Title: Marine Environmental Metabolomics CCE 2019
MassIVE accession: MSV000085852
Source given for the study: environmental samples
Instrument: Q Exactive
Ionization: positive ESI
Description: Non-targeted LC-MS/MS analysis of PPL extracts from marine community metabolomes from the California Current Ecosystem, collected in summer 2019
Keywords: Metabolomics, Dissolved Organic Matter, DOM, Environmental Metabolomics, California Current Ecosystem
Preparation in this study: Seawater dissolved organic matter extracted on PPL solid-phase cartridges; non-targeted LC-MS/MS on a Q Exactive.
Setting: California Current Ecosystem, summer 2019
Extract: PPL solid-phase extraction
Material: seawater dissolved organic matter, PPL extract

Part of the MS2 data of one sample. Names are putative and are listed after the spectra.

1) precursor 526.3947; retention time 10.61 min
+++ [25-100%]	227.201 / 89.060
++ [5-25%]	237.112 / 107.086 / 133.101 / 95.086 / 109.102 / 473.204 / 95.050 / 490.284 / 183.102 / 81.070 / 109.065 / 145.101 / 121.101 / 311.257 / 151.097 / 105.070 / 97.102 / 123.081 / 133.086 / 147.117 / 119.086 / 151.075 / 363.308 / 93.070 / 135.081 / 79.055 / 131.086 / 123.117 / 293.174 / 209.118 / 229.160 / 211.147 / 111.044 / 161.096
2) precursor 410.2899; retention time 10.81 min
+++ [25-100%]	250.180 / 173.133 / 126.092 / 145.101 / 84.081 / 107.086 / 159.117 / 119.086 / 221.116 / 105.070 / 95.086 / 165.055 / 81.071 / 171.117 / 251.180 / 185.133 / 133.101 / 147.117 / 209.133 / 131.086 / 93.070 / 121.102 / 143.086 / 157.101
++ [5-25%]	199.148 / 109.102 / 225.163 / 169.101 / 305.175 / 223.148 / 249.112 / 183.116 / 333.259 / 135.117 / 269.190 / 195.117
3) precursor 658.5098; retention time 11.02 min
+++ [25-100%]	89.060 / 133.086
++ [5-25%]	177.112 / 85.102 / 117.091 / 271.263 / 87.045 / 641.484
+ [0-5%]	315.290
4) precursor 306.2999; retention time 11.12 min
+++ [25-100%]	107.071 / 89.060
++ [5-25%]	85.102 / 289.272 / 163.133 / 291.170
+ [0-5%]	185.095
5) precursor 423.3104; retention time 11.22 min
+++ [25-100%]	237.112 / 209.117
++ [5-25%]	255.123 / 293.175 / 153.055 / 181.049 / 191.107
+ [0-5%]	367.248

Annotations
1 (526.3947): Ion C26H56NO9+, likely [M+NH4]+ of C26H52O9; structure open.
Candidates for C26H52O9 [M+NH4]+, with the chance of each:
- CCCCCCCCCCCC(=O)OCCOCCOCCOCCOCCOCCOCCO, p=0.23
- not listed, p=0.77
Peak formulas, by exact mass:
- m/z 79.055 C6H7+
- m/z 81.070 C6H9+
- m/z 89.060 C4H9O2+
- m/z 93.070 C7H9+
- m/z 95.050 C6H7O+
- m/z 95.086 C7H11+
- m/z 97.102 C7H13+
- m/z 105.070 C8H9+
- m/z 107.086 C8H11+
- m/z 109.065 C7H9O+
- m/z 109.102 C8H13+
- m/z 111.044 C6H7O2+
- m/z 119.086 C9H11+
- m/z 121.101 C9H13+
- m/z 123.081 C8H11O+
- m/z 123.117 C9H15+
- m/z 131.086 C10H11+
- m/z 133.086 C6H13O3+
- m/z 133.101 C10H13+
- m/z 135.081 C9H11O+
- m/z 147.117 C11H15+
- m/z 151.075 C9H11O2+
- m/z 151.097 C6H15O4+
- m/z 161.096 C11H13O+
- m/z 183.102 C10H15O3+
- m/z 209.118 C12H17O3+
- m/z 227.201 C14H27O2+
- m/z 229.160 C16H21O+
- m/z 237.112 C13H17O4+
2 (410.2899): Ion formula C23H40NO5+; adduct and structure open.
Peak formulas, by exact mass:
- m/z 81.071 C6H9+
- m/z 84.081 C5H10N+
- m/z 93.070 C7H9+
- m/z 95.086 C7H11+
- m/z 105.070 C8H9+
- m/z 107.086 C8H11+
- m/z 109.102 C8H13+
- m/z 119.086 C9H11+
- m/z 121.102 C9H13+
- m/z 126.092 C7H12NO+
- m/z 131.086 C10H11+
- m/z 133.101 C10H13+
- m/z 135.117 C10H15+
- m/z 143.086 C11H11+
- m/z 147.117 C11H15+
- m/z 159.117 C12H15+
- m/z 165.055 C9H9O3+
- m/z 169.101 C13H13+
- m/z 171.117 C13H15+
- m/z 173.133 C13H17+
- m/z 183.116 C14H15+
- m/z 185.133 C14H17+
- m/z 195.117 C15H15+
- m/z 199.148 C15H19+
- m/z 209.133 C16H17+
- m/z 223.148 C17H19+
- m/z 250.180 C15H24NO2+
3 (658.5098): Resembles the [M+NH4]+ spectrum of Polidocanol (CCCCCCCCCCCCOCCOCCOCCOCCOCCOCCOCCOCCOCCO, m/z 600.4681); the precursor differs by +C3H6O. Ion C33H72NO11+, neutral C33H68O11. The link is tentative.
Peak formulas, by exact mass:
- m/z 85.102 C6H13+
- m/z 87.045 C4H7O2+
- m/z 89.060 C4H9O2+
- m/z 117.091 C6H13O2+
- m/z 133.086 C6H13O3+
- m/z 177.112 C8H17O4+
- m/z 271.263 C17H35O2+
- m/z 315.290 C19H39O3+
- m/z 641.484 C33H69O11+
4 (306.2999): Ion C17H40NO3+, likely [M+NH4]+ of C17H36O3; structure open.
Candidates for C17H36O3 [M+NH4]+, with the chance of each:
- 2-(2-tridecoxyethoxy)ethanol, CCCCCCCCCCCCCOCCOCCO, p=0.16
- 2-[2-(11-methyldodecoxy)ethoxy]ethanol, CC(C)CCCCCCCCCCOCCOCCO, p=0.08
- CCC(C)CCCCCCCCCOCCOCCO (in silico), p=0.03
- not listed, p=0.73
Peak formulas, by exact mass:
- m/z 85.102 C6H13+
- m/z 107.071 C4H11O3+
- m/z 163.133 C8H19O3+
5 (423.3104): Ion C25H43O5+, likely [M+H]+ of C25H42O5; structure open.
Peak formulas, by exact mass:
- m/z 153.055 C8H9O3+
- m/z 181.049 C9H9O4+
- m/z 191.107 C12H15O2+
- m/z 209.117 C12H17O3+
- m/z 237.112 C13H17O4+
- m/z 255.123 C13H19O5+
- m/z 367.248 C21H35O5+
